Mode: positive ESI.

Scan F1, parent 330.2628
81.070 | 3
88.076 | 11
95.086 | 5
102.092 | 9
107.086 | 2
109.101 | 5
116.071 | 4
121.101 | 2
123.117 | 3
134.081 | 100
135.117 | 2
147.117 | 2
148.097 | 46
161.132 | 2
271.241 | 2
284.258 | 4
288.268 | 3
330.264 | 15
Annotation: The ion is C18H36NO4+. Observed at 406 s.
Peak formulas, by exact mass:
  88.076 = C4H10NO+
  95.086 = C7H11+
  102.092 = C5H12NO+
  109.101 = C8H13+
  134.081 = C5H12NO3+
  148.097 = C6H14NO3+
  284.258 = C17H34NO2+
  330.264 = C18H36NO4+ precursor

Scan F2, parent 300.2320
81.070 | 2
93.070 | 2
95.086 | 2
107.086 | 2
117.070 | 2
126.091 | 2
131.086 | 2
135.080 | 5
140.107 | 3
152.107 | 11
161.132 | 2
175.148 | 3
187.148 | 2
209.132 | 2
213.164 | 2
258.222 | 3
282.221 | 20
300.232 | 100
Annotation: The ion is C20H30NO+. Observed at 412 s.
Peak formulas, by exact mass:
  81.070 = C6H9+
  93.070 = C7H9+
  95.086 = C7H11+
  107.086 = C8H11+
  117.070 = C9H9+
  126.091 = C7H12NO+
  131.086 = C10H11+
  135.080 = C9H11O+
  140.107 = C8H14NO+
  152.107 = C9H14NO+
  161.132 = C12H17+
  175.148 = C13H19+
  187.148 = C14H19+
  213.164 = C16H21+
  258.222 = C18H28N+
  282.221 = C20H28N+
  300.232 = C20H30NO+ precursor

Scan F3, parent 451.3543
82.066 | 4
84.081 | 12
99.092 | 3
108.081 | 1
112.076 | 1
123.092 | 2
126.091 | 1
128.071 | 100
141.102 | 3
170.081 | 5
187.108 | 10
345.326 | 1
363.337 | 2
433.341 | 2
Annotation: Ion formula probably C26H47N2O4+. Observed at 414 s.
Peak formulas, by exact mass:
  84.081 = C5H10N+
  128.071 = C6H10NO2+
  170.081 = C8H12NO3+
  187.108 = C8H15N2O3+

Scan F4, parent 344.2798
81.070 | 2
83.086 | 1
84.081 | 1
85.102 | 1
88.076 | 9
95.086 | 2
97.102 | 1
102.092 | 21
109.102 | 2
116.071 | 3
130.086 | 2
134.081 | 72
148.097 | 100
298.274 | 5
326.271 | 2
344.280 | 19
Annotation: The ion is C19H38NO4+. Observed at 415 s.
Peak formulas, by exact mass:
  88.076 = C4H10NO+
  102.092 = C5H12NO+
  134.081 = C5H12NO3+
  148.097 = C6H14NO3+
  298.274 = C18H36NO2+
  344.280 = C19H38NO4+ precursor

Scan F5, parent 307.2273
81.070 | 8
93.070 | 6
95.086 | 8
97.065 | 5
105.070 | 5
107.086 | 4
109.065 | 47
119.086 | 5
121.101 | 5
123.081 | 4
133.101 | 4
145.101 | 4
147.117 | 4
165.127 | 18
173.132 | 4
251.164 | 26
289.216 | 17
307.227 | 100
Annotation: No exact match. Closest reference: FA 18:3 ([M+H]+ 279.2319), shifted by +27.9949 (+CO). 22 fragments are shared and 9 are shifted. So [M+H]+ of C19H30O3. Treat the relationship as a lead only. Observed at 416 s.
Peak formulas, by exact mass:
  81.070 = C6H9+
  93.070 = C7H9+
  95.086 = C7H11+
  97.065 = C6H9O+
  105.070 = C8H9+
  107.086 = C8H11+
  109.065 = C7H9O+
  119.086 = C9H11+
  121.101 = C9H13+
  123.081 = C8H11O+
  133.101 = C10H13+
  145.101 = C11H13+
  147.117 = C11H15+
  165.127 = C11H17O+
  173.132 = C13H17+
  251.164 = C15H23O3+
  289.216 = C19H29O2+
  307.227 = C19H31O3+ precursor

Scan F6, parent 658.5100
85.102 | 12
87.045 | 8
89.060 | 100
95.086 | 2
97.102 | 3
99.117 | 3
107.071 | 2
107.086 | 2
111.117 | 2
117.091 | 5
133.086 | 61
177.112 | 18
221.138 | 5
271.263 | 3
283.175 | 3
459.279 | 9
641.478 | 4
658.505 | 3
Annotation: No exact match. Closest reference: Polidocanol, CCCCCCCCCCCCOCCOCCOCCOCCOCCOCCOCCOCCOCCO ([M+NH4]+ 600.4681), shifted by +58.0419 (+C3H6O). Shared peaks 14, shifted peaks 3. So [M+NH4]+ of C33H68O11. The link is tentative. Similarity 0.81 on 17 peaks. Observed at 424 s.
Peak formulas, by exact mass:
  85.102 = C6H13+
  87.045 = C4H7O2+
  89.060 = C4H9O2+
  97.102 = C7H13+
  99.117 = C7H15+
  107.071 = C4H11O3+
  111.117 = C8H15+
  117.091 = C6H13O2+
  133.086 = C6H13O3+
  177.112 = C8H17O4+
  221.138 = C10H21O5+
  271.263 = C17H35O2+
  283.175 = C12H27O7+
  658.505 = C33H72NO11+ precursor

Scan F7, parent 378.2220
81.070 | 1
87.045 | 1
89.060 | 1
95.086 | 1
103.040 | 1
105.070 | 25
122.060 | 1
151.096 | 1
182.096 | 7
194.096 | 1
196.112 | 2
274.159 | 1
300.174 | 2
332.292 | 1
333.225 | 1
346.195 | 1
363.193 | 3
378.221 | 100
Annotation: C28H28N+; most likely C28H27N as [M+H]+. No structure assigned. Class: Benzene and substituted derivatives. Observed at 430 s.
Chance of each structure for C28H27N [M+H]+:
  4-(1-phenylethyl)-N-[4-(1-phenylethyl)phenyl]aniline, CC(c1ccccc1)c1ccc(Nc2ccc(C(C)c3ccccc3)cc2)cc1 0.30
  2-(1-phenylethyl)-N-[2-(1-phenylethyl)phenyl]aniline, CC(c1ccccc1)c1ccccc1Nc1ccccc1C(C)c1ccccc1 0.11
  3-(1-phenylethyl)-N-[3-(1-phenylethyl)phenyl]aniline, CC(c1ccccc1)c1cccc(Nc2cccc(C(C)c3ccccc3)c2)c1 0.06
  not listed 0.53
Peak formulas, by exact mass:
  105.070 = C8H9+
  182.096 = C13H12N+
  194.096 = C14H12N+
  196.112 = C14H14N+
  274.159 = C20H20N+
  300.174 = C22H22N+
  378.221 = C28H28N+ precursor

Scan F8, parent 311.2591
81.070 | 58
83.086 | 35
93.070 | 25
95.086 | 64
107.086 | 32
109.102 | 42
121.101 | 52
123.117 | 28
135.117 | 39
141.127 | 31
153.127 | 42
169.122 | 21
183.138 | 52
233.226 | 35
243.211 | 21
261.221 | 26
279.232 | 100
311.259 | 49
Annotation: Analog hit: FA 16:1 methyl ester | [M+H]+ | delta +42.0106 | +C2H2O. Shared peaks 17, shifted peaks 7. Formula C19H34O3, [M+H]+. The formula is firmer than the structure. Observed at 430 s.
Peak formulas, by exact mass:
  81.070 = C6H9+
  83.086 = C6H11+
  93.070 = C7H9+
  95.086 = C7H11+
  107.086 = C8H11+
  109.102 = C8H13+
  121.101 = C9H13+
  123.117 = C9H15+
  135.117 = C10H15+
  153.127 = C10H17O+
  261.221 = C18H29O+
  279.232 = C18H31O2+
  311.259 = C19H35O3+ precursor

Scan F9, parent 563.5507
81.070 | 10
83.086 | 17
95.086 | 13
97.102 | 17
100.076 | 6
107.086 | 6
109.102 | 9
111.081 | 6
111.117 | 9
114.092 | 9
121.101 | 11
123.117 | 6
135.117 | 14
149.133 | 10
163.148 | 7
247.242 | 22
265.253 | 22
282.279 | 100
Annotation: The ion is C36H71N2O2+. Class: Fatty Acyls. Observed at 433 s.
Peak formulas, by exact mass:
  81.070 = C6H9+
  83.086 = C6H11+
  95.086 = C7H11+
  97.102 = C7H13+
  100.076 = C5H10NO+
  107.086 = C8H11+
  109.102 = C8H13+
  111.081 = C7H11O+
  111.117 = C8H15+
  114.092 = C6H12NO+
  121.101 = C9H13+
  123.117 = C9H15+
  135.117 = C10H15+
  149.133 = C11H17+
  163.148 = C12H19+
  247.242 = C18H31+
  265.253 = C18H33O+
  282.279 = C18H36NO+

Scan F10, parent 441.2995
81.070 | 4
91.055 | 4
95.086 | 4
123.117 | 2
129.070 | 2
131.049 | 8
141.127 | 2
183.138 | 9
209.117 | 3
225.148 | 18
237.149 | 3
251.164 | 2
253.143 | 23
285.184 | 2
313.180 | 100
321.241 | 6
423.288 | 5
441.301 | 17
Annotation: Ion formula probably C28H41O4+. Observed at 435 s.
Peak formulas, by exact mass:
  91.055 = C7H7+
  131.049 = C9H7O+
  183.138 = C11H19O2+
  225.148 = C13H21O3+
  253.143 = C14H21O4+
  313.180 = C20H25O3+
  321.241 = C20H33O3+
  423.288 = C28H39O3+
  441.301 = C28H41O4+ precursor

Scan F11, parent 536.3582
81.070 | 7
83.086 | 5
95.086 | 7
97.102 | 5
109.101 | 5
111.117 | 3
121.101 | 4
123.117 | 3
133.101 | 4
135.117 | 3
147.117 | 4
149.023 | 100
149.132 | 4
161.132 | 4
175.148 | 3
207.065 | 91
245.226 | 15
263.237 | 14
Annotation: C30H50NO7+; most likely C30H46O7 as [M+NH4]+. No structure assigned. Observed at 437 s.
Peak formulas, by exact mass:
  81.070 = C6H9+
  83.086 = C6H11+
  95.086 = C7H11+
  97.102 = C7H13+
  109.101 = C8H13+
  133.101 = C10H13+
  147.117 = C11H15+
  149.023 = C8H5O3+
  149.132 = C11H17+
  207.065 = C11H11O4+
  245.226 = C18H29+
  263.237 = C18H31O+

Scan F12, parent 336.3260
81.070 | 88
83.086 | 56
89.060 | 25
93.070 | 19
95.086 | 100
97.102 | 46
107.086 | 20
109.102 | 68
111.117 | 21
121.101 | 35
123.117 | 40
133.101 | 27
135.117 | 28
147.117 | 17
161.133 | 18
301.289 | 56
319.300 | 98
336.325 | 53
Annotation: The ion is C22H42NO+. Observed at 437 s.
Peak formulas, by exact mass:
  81.070 = C6H9+
  83.086 = C6H11+
  93.070 = C7H9+
  95.086 = C7H11+
  97.102 = C7H13+
  107.086 = C8H11+
  109.102 = C8H13+
  111.117 = C8H15+
  121.101 = C9H13+
  123.117 = C9H15+
  133.101 = C10H13+
  135.117 = C10H15+
  147.117 = C11H15+
  161.133 = C12H17+
  301.289 = C22H37+
  319.300 = C22H39O+
  336.325 = C22H42NO+ precursor

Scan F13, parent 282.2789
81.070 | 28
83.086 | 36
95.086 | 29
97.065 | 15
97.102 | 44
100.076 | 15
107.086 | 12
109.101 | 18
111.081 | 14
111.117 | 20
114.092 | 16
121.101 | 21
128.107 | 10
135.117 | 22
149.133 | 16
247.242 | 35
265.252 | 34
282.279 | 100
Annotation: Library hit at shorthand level: FA 18:1 amide | C18H35NO | [M+H]+. Double-bond position and branching are not determined. Compound class: fatty acid amide. Observed at 438 s.
Peak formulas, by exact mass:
  81.070 = C6H9+
  83.086 = C6H11+
  95.086 = C7H11+
  97.065 = C6H9O+
  97.102 = C7H13+
  100.076 = C5H10NO+
  107.086 = C8H11+
  109.101 = C8H13+
  111.081 = C7H11O+
  111.117 = C8H15+
  114.092 = C6H12NO+
  121.101 = C9H13+
  128.107 = C7H14NO+
  135.117 = C10H15+
  149.133 = C11H17+
  247.242 = C18H31+
  265.252 = C18H33O+
  282.279 = C18H36NO+ precursor

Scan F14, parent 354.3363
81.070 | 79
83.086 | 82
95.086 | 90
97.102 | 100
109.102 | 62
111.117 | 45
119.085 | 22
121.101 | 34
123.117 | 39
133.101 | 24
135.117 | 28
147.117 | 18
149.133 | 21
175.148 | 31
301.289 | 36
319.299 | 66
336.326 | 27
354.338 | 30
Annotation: The ion is C22H44NO2+. Observed at 440 s.
Peak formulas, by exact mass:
  81.070 = C6H9+
  83.086 = C6H11+
  95.086 = C7H11+
  97.102 = C7H13+
  109.102 = C8H13+
  111.117 = C8H15+
  119.085 = C9H11+
  121.101 = C9H13+
  123.117 = C9H15+
  133.101 = C10H13+
  135.117 = C10H15+
  147.117 = C11H15+
  149.133 = C11H17+
  175.148 = C13H19+
  301.289 = C22H37+
  319.299 = C22H39O+
  336.326 = C22H42NO+
  354.338 = C22H44NO2+ precursor

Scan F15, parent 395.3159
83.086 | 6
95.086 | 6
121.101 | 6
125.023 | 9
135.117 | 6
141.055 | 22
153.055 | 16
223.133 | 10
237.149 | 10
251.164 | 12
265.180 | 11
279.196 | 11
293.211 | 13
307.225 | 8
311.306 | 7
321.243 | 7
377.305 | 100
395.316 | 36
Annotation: C24H43O4+; most likely C24H42O4 as [M+H]+. No structure assigned. Observed at 442 s.
Chance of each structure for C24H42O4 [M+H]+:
  Cc1c(O)cc(CCCCCCCCCCCCCCCCCCO)oc1=O (in silico) 0.13
  not listed 0.87
Peak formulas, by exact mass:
  83.086 = C6H11+
  95.086 = C7H11+
  121.101 = C9H13+
  125.023 = C6H5O3+
  135.117 = C10H15+
  141.055 = C7H9O3+
  153.055 = C8H9O3+
  223.133 = C13H19O3+
  237.149 = C14H21O3+
  251.164 = C15H23O3+
  265.180 = C16H25O3+
  279.196 = C17H27O3+
  293.211 = C18H29O3+
  307.225 = C19H31O3+
  321.243 = C20H33O3+
  377.305 = C24H41O3+
  395.316 = C24H43O4+ precursor

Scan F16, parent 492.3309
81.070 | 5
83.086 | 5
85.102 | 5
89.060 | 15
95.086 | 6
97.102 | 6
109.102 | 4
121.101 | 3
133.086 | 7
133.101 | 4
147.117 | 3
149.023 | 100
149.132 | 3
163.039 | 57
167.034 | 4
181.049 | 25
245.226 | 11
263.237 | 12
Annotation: C28H46NO6+; most likely C28H42O6 as [M+NH4]+. No structure assigned. Observed at 448 s.
Peak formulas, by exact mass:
  81.070 = C6H9+
  83.086 = C6H11+
  85.102 = C6H13+
  95.086 = C7H11+
  97.102 = C7H13+
  109.102 = C8H13+
  149.023 = C8H5O3+
  163.039 = C9H7O3+
  181.049 = C9H9O4+
  245.226 = C18H29+
  263.237 = C18H31O+

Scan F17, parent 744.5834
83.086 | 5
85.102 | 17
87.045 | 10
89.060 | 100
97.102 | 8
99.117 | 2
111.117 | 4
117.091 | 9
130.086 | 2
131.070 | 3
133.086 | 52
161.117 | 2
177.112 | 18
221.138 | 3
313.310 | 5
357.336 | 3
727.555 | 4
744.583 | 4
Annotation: C38H82NO12+; most likely C38H78O12 as [M+NH4]+. No structure assigned. Class: Organooxygen compounds. Observed at 455 s.
Chance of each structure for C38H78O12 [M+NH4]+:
  CCCCCCCCCCCCCCCCOCCOCCOCCOCCOCCOCCOCCOCCOCCOCCOCCO 0.44
  not listed 0.56
Peak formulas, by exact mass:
  83.086 = C6H11+
  85.102 = C6H13+
  87.045 = C4H7O2+
  89.060 = C4H9O2+
  97.102 = C7H13+
  111.117 = C8H15+
  117.091 = C6H13O2+
  133.086 = C6H13O3+
  177.112 = C8H17O4+
  313.310 = C20H41O2+
  727.555 = C38H79O12+
  744.583 = C38H82NO12+ precursor

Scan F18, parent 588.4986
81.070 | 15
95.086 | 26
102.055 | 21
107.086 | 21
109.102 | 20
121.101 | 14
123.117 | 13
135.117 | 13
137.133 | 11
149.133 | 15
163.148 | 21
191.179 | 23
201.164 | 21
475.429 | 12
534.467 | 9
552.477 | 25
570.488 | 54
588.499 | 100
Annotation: C37H66NO4+; most likely C37H65NO4 as [M+H]+. No structure assigned. Class: Prenol lipids. Observed at 471 s.
Chance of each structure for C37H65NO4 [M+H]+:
  CC(=O)NCC(O)C(O)C(O)CCC(C)C1CCC2(C)C1CCC1(C)C2CCC2C3(C)CCCC(C)(C)C3CCC21C (in silico) 0.15
  CC(=O)OC(CN)C(O)C(O)CCC(C)C1CCC2(C)C1CCC1(C)C2CCC2C3(C)CCCC(C)(C)C3CCC21C 0.07
  not listed 0.78
Peak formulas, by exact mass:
  81.070 = C6H9+
  95.086 = C7H11+
  102.055 = C4H8NO2+
  107.086 = C8H11+
  109.102 = C8H13+
  121.101 = C9H13+
  123.117 = C9H15+
  135.117 = C10H15+
  137.133 = C10H17+
  149.133 = C11H17+
  163.148 = C12H19+
  191.179 = C14H23+
  201.164 = C15H21+
  475.429 = C35H55+
  534.467 = C37H60NO+
  552.477 = C37H62NO2+
  570.488 = C37H64NO3+
  588.499 = C37H66NO4+ precursor

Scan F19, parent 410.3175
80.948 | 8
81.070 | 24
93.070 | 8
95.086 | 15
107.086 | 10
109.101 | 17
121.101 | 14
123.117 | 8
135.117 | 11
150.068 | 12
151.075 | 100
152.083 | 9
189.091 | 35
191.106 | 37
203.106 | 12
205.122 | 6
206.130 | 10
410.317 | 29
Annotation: Level 4: C28H42O2+. Observed at 475 s.
Peak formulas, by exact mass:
  81.070 = C6H9+
  93.070 = C7H9+
  95.086 = C7H11+
  107.086 = C8H11+
  109.101 = C8H13+
  121.101 = C9H13+
  123.117 = C9H15+
  135.117 = C10H15+
  150.068 = C9H10O2+•
  151.075 = C9H11O2+
  189.091 = C12H13O2+
  191.106 = C12H15O2+
  203.106 = C13H15O2+
  205.122 = C13H17O2+
  206.130 = C13H18O2+•
  410.317 = C28H42O2+ precursor

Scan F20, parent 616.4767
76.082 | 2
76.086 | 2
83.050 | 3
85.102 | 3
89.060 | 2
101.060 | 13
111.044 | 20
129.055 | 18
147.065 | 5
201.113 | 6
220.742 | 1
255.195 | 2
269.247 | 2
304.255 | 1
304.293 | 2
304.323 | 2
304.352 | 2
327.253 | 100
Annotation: C34H66NO8+; most likely C34H62O8 as [M+NH4]+. No structure assigned. Class: Fatty Acyls. Observed at 522 s.
Peak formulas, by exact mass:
  101.060 = C5H9O2+
  111.044 = C6H7O2+
  129.055 = C6H9O3+
  147.065 = C6H11O4+
  201.113 = C10H17O4+
  327.253 = C19H35O4+

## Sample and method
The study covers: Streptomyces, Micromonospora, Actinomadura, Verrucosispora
Instrument: Q Exactive
Strain: PTE-029
Medium: medium A1
Time: 7 days
Method: Q Exactive, C18, positive mode
Extract: ethyl acetate
Material: bacterial culture crude extract
Study: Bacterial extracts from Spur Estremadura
